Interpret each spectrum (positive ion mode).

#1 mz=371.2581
371.259 100 C24H35O3+ (precursor)
325.252 64 C23H33O+ (loss of CH2O2)
355.260 38
147.116 33 C11H15+
353.246 27 C24H33O2+ (loss of H2O)
309.256 26 C23H33+ (loss of CH2O3)
145.101 20
159.118 14
337.250 14
199.146 11 C15H19+ (loss of C9H16O3)
185.132 11 C14H17+ (loss of C10H18O3)
335.237 10 C24H31O+ (loss of 2 H2O)
326.254 10
211.147 10 C16H19+ (loss of C8H16O3)
213.163 9 C16H21+ (loss of C8H14O3)
165.126 9 C11H17O+
161.133 8
201.162 7 C15H21+ (loss of C9H14O3)
Ion formula C24H35O3+; adduct and structure open. Class: Steroids and steroid derivatives. May be an in-source fragment. It comes off at 5.1 min.

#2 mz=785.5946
357.279 100 C24H37O2+
358.282 26
375.289 14 C24H39O3+
376.293 4
359.285 3
339.268 3
275.200 3
215.179 3
195.137 3
161.132 3
175.147 3
785.595 3 C48H81O8+ (precursor)
247.169 2
201.164 2
149.132 2
Ion formula C48H81O8+; adduct and structure open. Class: Steroids and steroid derivatives. It comes off at 5.3 min.

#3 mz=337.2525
337.252 100 C24H33O+ (precursor)
213.163 26 C16H21+ (loss of C8H12O)
319.239 19 C24H31+ (loss of H2O)
173.131 13 C13H17+ (loss of C11H16O)
159.117 12
267.210 12 C20H27+ (loss of C4H6O)
185.132 11 C14H17+ (loss of C10H16O)
229.160 8
133.103 7
197.132 7 C15H17+ (loss of C9H16O)
107.085 7 C8H11+
121.101 7 C9H13+
183.115 6 C14H15+ (loss of C10H18O)
181.103 6
320.253 6
144.086 5
223.146 5 C17H19+ (loss of C7H14O)
147.117 5
Best ion formula, uncertain: C24H33O+. It comes off at 5.4 min.

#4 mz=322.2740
322.274 100 C20H36NO2+ (precursor)
261.220 14 C18H29O+ (loss of C2H7NO)
81.068 12 C6H9+
95.085 10 C7H11+
305.249 8
93.067 7
123.116 7 C9H15+ (loss of C11H21NO2)
177.160 7
243.215 7
262.221 6
304.263 6 C20H34NO+ (loss of H2O)
107.085 6 C8H11+
131.085 5 C10H11+ (loss of C10H25NO2)
109.099 5
79.053 4 C6H7+
149.130 4 C11H17+ (loss of C9H19NO2)
158.114 3
161.135 3
Ion formula C20H36NO2+; adduct and structure open. It comes off at 5.2 min.

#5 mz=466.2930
325.273 100 C20H37O3+ (loss of C2H8NO4P)
466.294 58 C22H45NO7P+ (precursor)
448.283 22
326.275 18
313.272 16 C19H37O3+ (loss of C3H8NO4P)
216.063 8
155.008 7 C3H8O5P+
294.277 7 C19H36NO+ (loss of C3H9O6P)
449.279 6
405.237 5 C20H38O6P+ (loss of C2H7NO)
295.282 3
173.020 3
314.279 2
229.048 2
Level 3: LPE 17:1 | C22H44NO7P | [M+H]+. It comes off at 5.7 min.

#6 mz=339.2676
339.267 100 C24H35O+ (precursor)
321.257 39 C24H33+ (loss of H2O)
147.116 11 C11H15+ (loss of C13H20O)
161.131 11 C12H17+ (loss of C12H18O)
159.115 9 C12H15+ (loss of C12H20O)
322.258 9
241.195 7 C18H25+ (loss of C6H10O)
149.132 6 C11H17+ (loss of C13H18O)
131.083 6
337.252 6
183.119 6
251.174 6
227.179 6 C17H23+ (loss of C7H12O)
169.103 6
269.234 5
213.161 5 C16H21+ (loss of C8H14O)
187.113 5
197.130 5 C15H17+ (loss of C9H18O)
Best ion formula, uncertain: C24H35O+. It comes off at 5.3 min.

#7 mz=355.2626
355.263 100 C24H35O2+ (precursor)
337.252 33 C24H33O+ (loss of H2O)
133.100 21 C10H13+
247.171 19
147.116 16 C11H15+
161.132 16 C12H17+ (loss of C12H18O2)
121.100 16 C9H13+
215.180 16
135.116 14 C10H15+
149.131 13 C11H17+
119.085 13 C9H11+
159.116 13 C12H15+ (loss of C12H20O2)
173.134 12
145.101 11 C11H13+
163.147 11 C12H19+ (loss of C12H16O2)
175.146 11 C13H19+ (loss of C11H16O2)
338.258 10
339.266 10
Ion formula C24H35O2+; adduct and structure open. Class: Steroids and steroid derivatives. It comes off at 5.4 min.

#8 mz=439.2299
439.230 100 C21H36NaO8+ (precursor)
379.212 26 C21H31O6+ (loss of H5NaO2)
319.189 13 C19H27O4+ (loss of C2H9NaO4)
437.253 10
380.212 6
177.164 6
121.100 4 C9H13+
437.349 4
81.068 4 C6H9+
107.085 3 C8H11+
259.164 2 C15H24NaO2+ (loss of C6H12O6)
377.236 2
158.090 2
320.185 2
379.154 2
151.147 2 C11H19+
147.115 2 C11H15+
153.127 2 C10H17O+
Ion C21H36NaO8+, likely [M+Na]+ of C21H36O8; structure open. Class: Carboxylic acids and derivatives. It comes off at 5.7 min.

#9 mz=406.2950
371.257 100 C24H35O3+ (loss of H2O + NH3)
389.268 63 C24H37O4+ (loss of NH3)
325.252 49 C23H33O+ (loss of CH7NO3)
353.247 26 C24H33O2+ (loss of 2 H2O + NH3)
372.262 20
406.293 19 C24H40NO4+ (precursor)
147.116 13 C11H15+
390.270 13
335.237 10 C24H31O+ (loss of H9NO3)
326.255 9
307.240 9 C23H31+ (loss of CH9NO4)
145.101 8 C11H13+
197.133 5 C15H17+
149.132 5 C11H17+
161.132 5 C12H17+
165.125 5 C11H17O+
159.116 5 C12H15+
199.146 4 C15H19+
Ion formula C24H40NO4+; adduct and structure open. Class: Steroids and steroid derivatives. It comes off at 5.1 min.

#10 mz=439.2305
439.228 100 C21H36NaO8+ (precursor)
379.208 30
437.251 19
319.189 14 C19H27O4+ (loss of C2H9NaO4)
380.216 8
437.342 6
177.163 6 C13H21+
109.102 5
317.212 4
263.193 3
121.099 3
320.190 2
423.332 2
283.242 2
415.180 2
377.247 2
130.097 2
178.168 2
Ion C21H36NaO8+, likely [M+Na]+ of C21H36O8; structure open. Class: Carboxylic acids and derivatives. It comes off at 5.7 min.

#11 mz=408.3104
355.262 100 C24H35O2+ (loss of 2 H2O + NH3)
373.274 73 C24H37O3+ (loss of H2O + NH3)
337.253 44
408.311 27 C24H42NO4+ (precursor)
356.267 22
357.277 18
338.258 12
374.278 10
159.115 8 C12H15+
145.100 8 C11H13+
213.163 7 C16H21+ (loss of C8H21NO4)
121.099 6 C9H13+
401.254 6
319.242 5 C24H31+ (loss of H11NO4)
243.176 5
241.157 5
255.173 4
149.133 4
Ion formula C24H42NO4+; adduct and structure open. Class: Steroids and steroid derivatives. It comes off at 5.4 min.

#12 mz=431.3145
271.204 100 C19H27O+ (loss of C8H16O3)
431.316 94 C27H43O4+ (precursor)
177.163 67 C13H21+
413.307 55
357.226 52
253.195 44 C19H25+ (loss of C8H18O4)
429.301 41
121.101 29 C9H13+
297.209 27
237.184 23 C15H25O2+ (loss of C12H18O2)
135.117 22 C10H15+
414.306 19
133.099 18 C10H13+
175.112 18 C12H15O+
161.131 18 C12H17+
355.256 18
272.208 18
147.118 18
Ion C27H43O4+, likely [M+H]+ of C27H42O4; structure open. It comes off at 5.7 min.
Ranked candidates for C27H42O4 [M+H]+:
1beta-Hydroxycrabbogenin, C=C1CCC2(OC1)OC1CC3C4CCC5CC(O)CC(O)C5(C)C4CCC3(C)C1C2C, p=0.08
CC1C2C(CC3C4CCC5CC(O)CCC5(C)C4C=CC32C)OC12CCC(C)(O)CO2, p=0.04
something else, p=0.88

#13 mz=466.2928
325.273 100 C20H37O3+ (loss of C2H8NO4P)
466.292 62
326.274 19
448.281 18 C22H43NO6P+ (loss of H2O)
405.240 11 C20H38O6P+ (loss of C2H7NO)
313.272 10 C19H37O3+ (loss of C3H8NO4P)
294.278 9 C19H36NO+ (loss of C3H9O6P)
216.063 8
155.009 6 C3H8O5P+
449.278 6
251.235 2
173.020 2
Level 3: LPE 17:1 | C22H44NO7P | [M+H]+. The chain is known only by its carbons and double bonds. It comes off at 5.7 min.

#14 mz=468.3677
397.308 100 C27H41O2+ (loss of H9NO3)
415.320 61 C27H43O3+ (loss of 2 H2O + NH3)
413.309 51
468.368 40 C27H50NO5+ (precursor)
398.311 33
395.292 22
414.308 22 C27H42O3+•
299.259 16
289.211 14
466.355 13
135.115 12 C10H15+
213.159 11
416.325 11
231.175 10
147.116 10 C11H15+
131.083 9 C10H11+
254.201 8
255.207 8 C19H27+
Ion formula C27H50NO5+; adduct and structure open. Class: Steroids and steroid derivatives. It comes off at 5.5 min.

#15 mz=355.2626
355.263 100 C24H35O2+ (precursor)
215.178 44 C16H23+ (loss of C8H12O2)
337.251 36 C24H33O+ (loss of H2O)
247.169 34 C16H23O2+ (loss of C8H12)
135.116 30 C10H15+
133.100 28 C10H13+
161.131 28 C12H17+ (loss of C12H18O2)
147.116 27 C11H15+
175.147 27 C13H19+ (loss of C11H16O2)
119.085 24 C9H11+
121.100 23 C9H13+
149.132 23 C11H17+
339.266 20
221.153 20 C14H21O2+ (loss of C10H14)
145.100 19 C11H13+
195.137 18 C12H19O2+ (loss of C12H16)
159.116 17 C12H15+ (loss of C12H20O2)
261.184 17 C17H25O2+ (loss of C7H10)
Ion formula C24H35O2+; adduct and structure open. Class: Steroids and steroid derivatives. May be an in-source fragment. It comes off at 5.4 min.

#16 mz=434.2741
177.163 100 C13H21+
357.228 84
297.206 67
237.183 34 C15H25O2+ (loss of C6H15NO6)
121.100 27 C9H13+
95.084 25 C7H11+
358.232 24
271.206 22
107.085 19 C8H11+
135.114 17
81.068 17 C6H9+
432.319 14
254.197 14
79.053 12 C6H7+
109.099 11 C8H13+
414.302 11
298.208 10
272.209 9
Ion formula C21H40NO8+; adduct and structure open. Class: Carboxylic acids and derivatives. It comes off at 5.7 min.

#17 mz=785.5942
357.278 100 C24H37O2+
358.282 25
375.289 17 C24H39O3+
376.292 5
785.594 4 C48H81O8+ (precursor)
339.268 3
359.286 3
175.147 3
161.132 3
275.200 2
215.179 2
393.299 2
195.137 2
Ion formula C48H81O8+; adduct and structure open. Class: Steroids and steroid derivatives. It comes off at 5.3 min.

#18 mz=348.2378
151.147 100 C11H19+ (loss of C6H15NO6)
199.168 98 C12H23O2+ (loss of C5H11NO4)
95.084 86 C7H11+
271.190 67 C15H27O4+ (loss of C2H7NO2)
211.166 55
109.099 41
81.069 31 C6H9+
152.150 15
212.176 13
169.156 12
272.194 12
191.174 9
123.115 9 C9H15+
96.085 9
269.218 7
200.171 7
331.266 6
318.205 6
Ion C17H34NO6+, likely [M+NH4]+ of C17H30O6; structure open. It comes off at 5.6 min.
Ranked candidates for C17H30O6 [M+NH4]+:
CCCCCCCCC(OC(C)=O)C(COC(C)=O)OC(C)=O (in silico), p=0.15
2,2-bis(acetyloxymethyl)nonyl acetate, CCCCCCCC(COC(C)=O)(COC(C)=O)COC(C)=O, p=0.09
(3,7-diacetyloxy-2,8-dimethylnonan-5-yl) acetate, CC(=O)OC(CC(OC(C)=O)C(C)C)CC(OC(C)=O)C(C)C, p=0.05
something else, p=0.71

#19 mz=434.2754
177.162 100 C13H21+
357.227 79 C19H33O6+ (loss of C2H7NO2)
297.205 66 C17H29O4+ (loss of C4H11NO4)
121.100 39 C9H13+
237.184 32 C15H25O2+ (loss of C6H15NO6)
135.117 29 C10H15+
95.084 24 C7H11+
432.317 21
107.084 19 C8H11+
81.069 19 C6H9+
271.203 14 C19H27O+ (loss of C2H13NO7)
253.191 13
358.229 12
298.210 11
149.131 10 C11H17+
295.224 10 C18H31O3+ (loss of C3H9NO5)
414.305 9
355.247 8 C20H35O5+ (loss of CH5NO3)
Ion C21H40NO8+, likely [M+NH4]+ of C21H36O8; structure open. Class: Carboxylic acids and derivatives. It comes off at 5.7 min.
Ranked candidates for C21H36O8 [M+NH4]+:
[7-acetyloxy-4,4-bis(3-acetyloxypropyl)heptyl] acetate, CC(=O)OCCCC(CCCOC(C)=O)(CCCOC(C)=O)CCCOC(C)=O, p=0.07
[(2S,3S,4R)-2,3,4-triacetyloxytridecyl] acetate, CCCCCCCCCC(OC(C)=O)C(OC(C)=O)C(COC(C)=O)OC(C)=O, p=0.05
something else, p=0.88

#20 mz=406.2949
371.258 100 C24H35O3+ (loss of H2O + NH3)
325.251 43 C23H33O+ (loss of CH7NO3)
389.269 43 C24H37O4+ (loss of NH3)
353.248 24
147.116 18 C11H15+
372.260 17
355.260 14
373.271 13
391.280 13
326.254 12
309.257 12 C23H33+ (loss of CH7NO4)
406.295 11 C24H40NO4+ (precursor)
145.100 9 C11H13+
335.237 9 C24H31O+ (loss of H9NO3)
390.270 9
149.131 8 C11H17+
199.146 7 C15H19+
307.239 7 C23H31+ (loss of CH9NO4)
Ion formula C24H40NO4+; adduct and structure open. Class: Steroids and steroid derivatives. It comes off at 5.1 min.

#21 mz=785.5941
357.279 100 C24H37O2+
358.282 26
375.289 14 C24H39O3+
376.293 4
359.285 3
275.200 3
195.137 3
339.268 3
215.179 3
175.147 3
161.132 3
785.593 3 C48H81O8+ (precursor)
247.169 2
201.164 2
393.300 2
Ion formula C48H81O8+; adduct and structure open. Class: Steroids and steroid derivatives. It comes off at 5.3 min.

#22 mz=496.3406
184.072 100 C5H15NO4P+
496.343 33
441.339 6
185.076 6
165.091 5
442.327 4
313.268 3
95.086 3
314.278 3
460.350 3
199.170 3
87.044 3
149.128 3
137.056 2
86.058 2
221.152 2
104.104 2
109.098 2
Ion formula C24H51NO7P+; adduct and structure open. Class: Glycerophospholipids. It comes off at 5.7 min.

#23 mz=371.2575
371.258 100 C24H35O3+ (precursor)
325.252 76 C23H33O+ (loss of CH2O2)
147.116 27 C11H15+
353.248 22
145.101 12 C11H13+
326.254 11
335.236 11 C24H31O+ (loss of 2 H2O)
307.243 9
355.261 8
199.146 8 C15H19+ (loss of C9H16O3)
159.116 6 C12H15+
243.136 5 C16H19O2+ (loss of C8H16O)
354.251 5
197.130 5 C15H17+ (loss of C9H18O3)
165.125 4 C11H17O+
133.100 4 C10H13+
309.258 4
157.099 4 C12H13+
Ion formula C24H35O3+; adduct and structure open. Class: Steroids and steroid derivatives. May be an in-source fragment. It comes off at 5.1 min.

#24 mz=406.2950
371.257 100 C24H35O3+ (loss of H2O + NH3)
389.267 63 C24H37O4+ (loss of NH3)
325.252 62 C23H33O+ (loss of CH7NO3)
353.246 19 C24H33O2+ (loss of 2 H2O + NH3)
372.261 18
406.295 17 C24H40NO4+ (precursor)
147.116 15 C11H15+
390.272 13
335.237 9 C24H31O+ (loss of H9NO3)
307.241 8 C23H31+ (loss of CH9NO4)
145.100 8 C11H13+
373.270 8
391.283 8
326.252 7
354.249 7
149.132 6 C11H17+
213.161 6
355.262 6
Ion formula C24H40NO4+; adduct and structure open. Class: Steroids and steroid derivatives. It comes off at 5.1 min.

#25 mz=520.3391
520.339 100 C26H51NO7P+ (precursor)
184.073 60 C5H15NO4P+
104.105 21 C5H14NO+
124.999 6 C2H6O4P+
502.332 4
185.075 4
337.272 3 C21H37O3+ (loss of C5H14NO4P)
86.096 2
258.111 2
166.063 2
105.110 1
lysophosphatidylcholine; LPC 18:2; C26H50NO7P; [M+H]+. The chain is known only by its carbons and double bonds. It comes off at 5.6 min.

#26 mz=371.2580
371.257 100 C24H35O3+ (precursor)
325.252 71 C23H33O+ (loss of CH2O2)
147.116 24 C11H15+
353.246 23 C24H33O2+ (loss of H2O)
326.256 16
145.100 13 C11H13+
199.148 8
307.241 8 C23H31+ (loss of CH2O2 + H2O)
335.236 7 C24H31O+ (loss of 2 H2O)
354.249 7
355.264 6
161.130 5 C12H17+
211.149 5
133.101 5 C10H13+
197.131 5 C15H17+ (loss of C9H18O3)
165.125 5 C11H17O+
243.139 5
159.116 4 C12H15+
Ion formula C24H35O3+; adduct and structure open. Class: Steroids and steroid derivatives. May be an in-source fragment. It comes off at 5.1 min.

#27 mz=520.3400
520.340 100 C26H51NO7P+ (precursor)
184.072 92 C5H15NO4P+
104.105 26 C5H14NO+
125.000 8 C2H6O4P+
185.074 8
199.167 6 C12H23O2+
502.334 3
86.097 3
401.225 3
337.271 3
99.080 3
503.335 3
517.294 2
258.110 2
LPC 18:2, C26H50NO7P, [M+H]+; lysophosphatidylcholine by its class-specific fragments. It comes off at 5.6 min.

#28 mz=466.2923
325.273 100 C20H37O3+ (loss of C2H8NO4P)
466.293 49 C22H45NO7P+ (precursor)
326.277 22
448.281 20 C22H43NO6P+ (loss of H2O)
294.278 8 C19H36NO+ (loss of C3H9O6P)
405.240 7
216.062 5 C5H15NO6P+
313.276 5
155.011 4
449.281 4
173.020 3
295.283 3
251.233 3
327.277 2
98.982 2
135.116 2
[M+H]+ of LPE 17:1, C22H44NO7P (rule-based lipid annotation). Double-bond position and branching are not determined. It comes off at 5.7 min.

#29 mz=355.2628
355.262 100 C24H35O2+ (precursor)
337.252 32 C24H33O+ (loss of H2O)
215.179 9 C16H23+ (loss of C8H12O2)
133.099 8 C10H13+
121.100 7 C9H13+
338.258 7
159.117 7 C12H15+ (loss of C12H20O2)
149.133 6
161.132 6 C12H17+ (loss of C12H18O2)
319.242 6 C24H31+ (loss of 2 H2O)
135.116 6 C10H15+
221.152 6 C14H21O2+ (loss of C10H14)
247.167 6 C16H23O2+ (loss of C8H12)
175.147 6 C13H19+ (loss of C11H16O2)
339.267 6
211.147 5 C16H19+ (loss of C8H16O2)
119.084 5 C9H11+
261.183 5 C17H25O2+ (loss of C7H10)
Ion formula C24H35O2+; adduct and structure open. Class: Steroids and steroid derivatives. May be an in-source fragment. It comes off at 5.4 min.

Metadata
Species: Homo sapiens
Instrument: maXis impact HD
Method: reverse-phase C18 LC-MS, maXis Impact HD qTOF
Material: stool (fecal swab)
Extract: 90% ethanol-water
Study: American Gut Phase 1 - Metabolomics
Accession: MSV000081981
